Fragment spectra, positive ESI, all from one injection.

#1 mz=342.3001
342.300;100 (precursor), 325.293;8
324.289;61 (C20H38NO2+ (loss of H2O)), 306.279;10 (C20H36NO+ (loss of 2 H2O))
154.122;2, 124.112;4 (C8H14N+)
109.101;2
Call: Likely formula C20H39NO3 ([M+H]+, ion C20H40NO3+). Confidence 0.94. tR 324 s.

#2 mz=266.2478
266.248;100 (precursor), 250.224;3
249.221;38 (C17H29O+ (loss of NH3)), 248.237;19 (C17H30N+ (loss of H2O))
207.174;1, 189.164;1
137.096;2 (C9H13O+ (loss of C8H19N)), 124.112;16 (C8H14N+ (loss of C9H18O))
110.096;2 (C7H12N+ (loss of C10H20O)), 109.101;1
100.076;3 (C5H10NO+ (loss of C12H22))
Call: Composition C17H32NO+; not identified further. Confidence 0.99. tR 322 s.

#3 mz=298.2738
298.274;100 (precursor), 281.267;3
280.263;32 (C18H34NO+ (loss of H2O)), 280.227;8
279.251;5, 263.237;5 (C18H31O+ (loss of H2O + NH3))
262.253;5 (C18H32N+ (loss of 2 H2O)), 262.215;2
125.096;12 (C8H13O+ (loss of C10H23NO)), 124.112;2 (C8H14N+ (loss of C10H22O2))
112.076;1, 109.101;1
Call: Composition C18H36NO2+; not identified further. Confidence 0.96. tR 324 s.
Ranked candidates for C18H35NO2 [M+H]+: Cassine, CC(=O)CCCCCCCCCCC1CCC(O)C(C)N1 17%; something else 83%

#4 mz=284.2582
284.258;90 (precursor), 267.251;11
266.248;100 (C17H32NO+ (loss of H2O)), 249.221;15 (C17H29O+ (loss of H2O + NH3))
248.237;11 (C17H30N+ (loss of 2 H2O)), 124.112;5 (C8H14N+ (loss of C9H20O2))
Call: Composition C17H34NO2+; not identified further. Confidence 1.00. tR 323 s.

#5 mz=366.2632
366.264;51 (precursor), 349.258;12
349.235;30, 348.253;32 (C21H34NO3+ (loss of H2O))
330.243;38 (C21H32NO2+ (loss of 2 H2O)), 201.098;20
175.133;7 (C9H19O3+ (loss of C12H17NO)), 164.071;35 (C9H10NO2+)
157.122;100 (C9H17O2+), 152.071;8 (C8H10NO2+)
138.091;6 (C8H12NO+), 117.091;16 (C6H13O2+)
115.075;39 (C6H11O2+), 101.096;7 (C6H13O+)
Call: Level 4: C21H36NO4+. tR 322 s.

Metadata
Sample origin: Streptomyces sp.
Mass spectrometer: Q Exactive
Method: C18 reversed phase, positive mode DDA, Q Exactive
Material: culture extract
Medium: ISP-2 agar
Time: 14 days
Extract: methanol
Project: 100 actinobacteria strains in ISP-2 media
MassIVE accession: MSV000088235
